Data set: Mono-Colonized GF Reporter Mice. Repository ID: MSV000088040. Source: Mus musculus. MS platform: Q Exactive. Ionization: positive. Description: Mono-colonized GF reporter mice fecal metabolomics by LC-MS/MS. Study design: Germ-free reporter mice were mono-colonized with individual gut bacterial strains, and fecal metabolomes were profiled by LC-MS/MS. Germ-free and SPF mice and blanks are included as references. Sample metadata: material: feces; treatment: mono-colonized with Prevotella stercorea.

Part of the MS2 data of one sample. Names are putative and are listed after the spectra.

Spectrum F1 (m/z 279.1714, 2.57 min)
strong (>30%): 120.0810 [C8H10N+] 86.0966 [C5H12N+]
medium (5-30%): 149.0235 121.0846 84.0809 [C5H10N+] 80.9480
weak (<5%): 279.1708 [C15H23N2O3+ (precursor)] 166.0866 [C9H12NO2+]
Spectrum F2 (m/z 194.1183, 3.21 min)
strong (>30%): 194.1182 [C11H16NO2+ (precursor)] 135.1172 [C10H15+ (loss of CHNO2)] 89.0598
medium (5-30%): 177.0918 [C11H13O2+ (loss of NH3)] 177.0545 176.1080 [C11H14NO+ (loss of H2O)] 170.9739 149.9620 149.0963 [C10H13O+ (loss of CH3NO)] 149.0603 [C9H9O2+ (loss of C2H7N)] 147.0170 144.9833 135.0447 [C8H7O2+ (loss of C3H9N)] 133.0866 126.9724 121.1016 [C9H13+ (loss of C2H3NO2)] 109.0653 [C7H9O+ (loss of C4H7NO)] 107.0859 [C8H11+ (loss of C3H5NO2)] 95.0858 [C7H11+ (loss of C4H5NO2)] 87.0442 [C4H7O2+] 85.9456 58.0657 [C3H8N+]
Spectrum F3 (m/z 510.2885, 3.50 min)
strong (>30%): 126.0223 [C2H8NO3S+]
medium (5-30%): 496.2724 478.2626 [C26H40NO5S+ (loss of CH4O)] 460.2517 [C26H38NO4S+ (loss of CH6O2)] 353.2477 [C24H33O2+] 335.2372 [C24H31O+] 317.2265 [C24H29+] 227.1434 [C16H19O+] 208.0641 [C7H14NO4S+] 157.1012 [C12H13+] 147.1171 [C11H15+] 145.1016 [C11H13+] 95.0856 [C7H11+]
weak (<5%): 371.2576 253.1954 253.1591 211.1485 [C16H19+] 209.1330 [C16H17+] 199.1487 [C15H19+] 159.1167 [C12H15+] 121.1014 [C9H13+] 85.0649 [C5H9O+]

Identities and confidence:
F1 (279.1714): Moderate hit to H-Leu-Phe-OH, CC(C)CC(N)C(=O)NC(Cc1ccccc1)C(=O)O; C15H22N2O3 as [M+H]+. The formula is firmer than the structure. The spectrum does not separate it from H-Phe-Leu-OH (CC(C)CC(NC(=O)C(N)Cc1ccccc1)C(=O)O). Class: Organic acids and derivatives > Carboxylic acids and derivatives.
F2 (194.1183): Composition C11H16NO2+; not identified further.
F3 (510.2885): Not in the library, but it fragments like a known compound (CC(CCC(=O)NCCS(=O)(=O)O)C1CCC2C3C=CC4CC(=O)CCC4(C)C3CC(O)C12C) offset by +14.0157 = +CH2. Formula C27H43NO6S, [M+H]+. Probably one more CH2 (methylated form or homolog); the site is not known. The link is tentative.
